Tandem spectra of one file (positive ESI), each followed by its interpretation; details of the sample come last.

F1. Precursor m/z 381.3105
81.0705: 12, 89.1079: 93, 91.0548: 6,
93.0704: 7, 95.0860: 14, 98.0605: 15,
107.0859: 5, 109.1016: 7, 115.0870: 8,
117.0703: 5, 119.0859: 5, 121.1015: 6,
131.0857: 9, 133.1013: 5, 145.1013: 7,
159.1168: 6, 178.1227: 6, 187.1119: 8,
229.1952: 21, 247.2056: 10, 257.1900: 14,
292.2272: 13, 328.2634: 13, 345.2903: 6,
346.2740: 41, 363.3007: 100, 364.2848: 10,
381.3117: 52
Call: Composition C22H41N2O3+; not identified further. Estimated probability 0.95. RT = 360 s.
Peak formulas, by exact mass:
  m/z 381.3117 precursor
  m/z 364.2848 C22H38NO3+ (loss of NH3)
  m/z 363.3007 C22H39N2O2+ (loss of H2O)
  m/z 346.2740 C22H36NO2+ (loss of H2O + NH3)
  m/z 345.2903 C22H37N2O+ (loss of 2 H2O)
  m/z 328.2634 C22H34NO+ (loss of 2 H2O + NH3)
  m/z 292.2272 C18H30NO2+ (loss of C4H11NO)
  m/z 247.2056 C17H27O+
  m/z 187.1119 C13H15O+
  m/z 178.1227 C11H16NO+
  m/z 159.1168 C12H15+
  m/z 145.1013 C11H13+
  m/z 133.1013 C10H13+
  m/z 131.0857 C10H11+
  m/z 119.0859 C9H11+
  m/z 117.0703 C9H9+
  m/z 115.0870 C5H11N2O+
  m/z 109.1016 C8H13+
  m/z 107.0859 C8H11+
  m/z 98.0605 C5H8NO+
  m/z 95.0860 C7H11+
  m/z 93.0704 C7H9+
  m/z 91.0548 C7H7+
  m/z 89.1079 C4H13N2+
  m/z 81.0705 C6H9+
Chance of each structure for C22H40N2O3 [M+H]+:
  CCCCCC(O)C=CC1CCC(=O)C1CCCCC(=O)NCCCCN (in silico) (17%)
  something else (83%)

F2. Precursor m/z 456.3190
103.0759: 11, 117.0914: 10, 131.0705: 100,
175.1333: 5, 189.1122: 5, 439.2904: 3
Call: Likely formula C21H42O9 ([M+NH4]+, ion C21H46NO9+). Class: Organooxygen compounds. Estimated probability 0.99. RT = 359 s.
Peak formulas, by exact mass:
  m/z 189.1122 C9H17O4+
  m/z 175.1333 C9H19O3+
  m/z 131.0705 C6H11O3+
  m/z 117.0914 C6H13O2+
  m/z 103.0759 C5H11O2+
Chance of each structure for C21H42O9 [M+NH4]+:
  CC(O)COC(C)COC(C)COC(C)COC(C)COC(C)COC(C)C(=O)O (in silico) (19%)
  CC(O)COC(C)COC(C)COC(C)COC(C)COC(C)COCCC(=O)O (8%)
  something else (73%)

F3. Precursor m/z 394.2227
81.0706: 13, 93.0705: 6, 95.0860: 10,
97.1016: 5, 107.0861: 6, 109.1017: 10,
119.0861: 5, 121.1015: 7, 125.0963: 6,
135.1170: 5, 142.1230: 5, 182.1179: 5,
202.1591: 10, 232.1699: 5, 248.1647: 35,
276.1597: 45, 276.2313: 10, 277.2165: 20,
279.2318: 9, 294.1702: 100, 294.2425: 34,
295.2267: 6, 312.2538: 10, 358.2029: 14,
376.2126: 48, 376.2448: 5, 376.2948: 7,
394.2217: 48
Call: Likely formula C21H31NO6 ([M+H]+, ion C21H32NO6+). Estimated probability 0.82. RT = 358 s.
Peak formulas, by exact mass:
  m/z 394.2217 precursor
  m/z 376.2126 C21H30NO5+ (loss of H2O)
  m/z 358.2029 C21H28NO4+ (loss of 2 H2O)
  m/z 295.2267 C18H31O3+ (loss of C3HNO3)
  m/z 294.2425 C18H32NO2+ (loss of C3O4)
  m/z 294.1702 C16H24NO4+
  m/z 279.2318 C18H31O2+
  m/z 277.2165 C18H29O2+
  m/z 276.1597 C16H22NO3+
  m/z 248.1647 C15H22NO2+
  m/z 232.1699 C15H22NO+
  m/z 202.1591 C14H20N+
  m/z 182.1179 C10H16NO2+
  m/z 142.1230 C8H16NO+
  m/z 135.1170 C10H15+
  m/z 125.0963 C8H13O+
  m/z 119.0861 C9H11+
  m/z 109.1017 C8H13+
  m/z 107.0861 C8H11+
  m/z 97.1016 C7H13+
  m/z 95.0860 C7H11+
  m/z 93.0705 C7H9+
  m/z 81.0706 C6H9+

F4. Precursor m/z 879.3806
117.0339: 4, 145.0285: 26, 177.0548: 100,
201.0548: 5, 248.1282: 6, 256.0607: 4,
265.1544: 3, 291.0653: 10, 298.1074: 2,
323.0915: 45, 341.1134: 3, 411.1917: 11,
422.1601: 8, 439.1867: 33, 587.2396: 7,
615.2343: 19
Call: Not annotated. RT = 360 s

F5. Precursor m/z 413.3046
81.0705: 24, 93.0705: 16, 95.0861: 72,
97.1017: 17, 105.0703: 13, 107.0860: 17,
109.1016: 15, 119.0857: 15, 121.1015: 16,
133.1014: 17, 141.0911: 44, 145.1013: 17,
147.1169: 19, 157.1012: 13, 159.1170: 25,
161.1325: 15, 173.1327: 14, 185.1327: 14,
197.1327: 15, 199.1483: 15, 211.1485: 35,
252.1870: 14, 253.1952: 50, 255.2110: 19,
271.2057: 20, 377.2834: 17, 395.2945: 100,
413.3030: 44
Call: Composition C27H41O3+; not identified further. Class: Steroids and steroid derivatives. Estimated probability 1.00. RT = 357 s.
Peak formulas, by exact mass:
  m/z 413.3030 precursor
  m/z 395.2945 C27H39O2+ (loss of H2O)
  m/z 377.2834 C27H37O+ (loss of 2 H2O)
  m/z 271.2057 C19H27O+
  m/z 255.2110 C19H27+
  m/z 253.1952 C19H25+
  m/z 252.1870 C19H24+•
  m/z 211.1485 C16H19+
  m/z 199.1483 C15H19+
  m/z 197.1327 C15H17+
  m/z 185.1327 C14H17+
  m/z 173.1327 C13H17+
  m/z 161.1325 C12H17+
  m/z 159.1170 C12H15+
  m/z 157.1012 C12H13+
  m/z 147.1169 C11H15+
  m/z 145.1013 C11H13+
  m/z 141.0911 C8H13O2+
  m/z 133.1014 C10H13+
  m/z 119.0857 C9H11+
  m/z 109.1016 C8H13+
  m/z 107.0860 C8H11+
  m/z 105.0703 C8H9+
  m/z 97.1017 C7H13+
  m/z 95.0861 C7H11+
  m/z 93.0705 C7H9+
  m/z 81.0705 C6H9+

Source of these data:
Species: Mus musculus
Acquired on: Q Exactive
Preparation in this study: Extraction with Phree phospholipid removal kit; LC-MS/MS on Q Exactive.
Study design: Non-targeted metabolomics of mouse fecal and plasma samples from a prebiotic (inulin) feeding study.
Run details: extract: Phree phospholipid removal kit; treatment: inulin prebiotic; material: feces
Title: Plasma and Fecal Samples
Keywords: metabolomics, plasma
MassIVE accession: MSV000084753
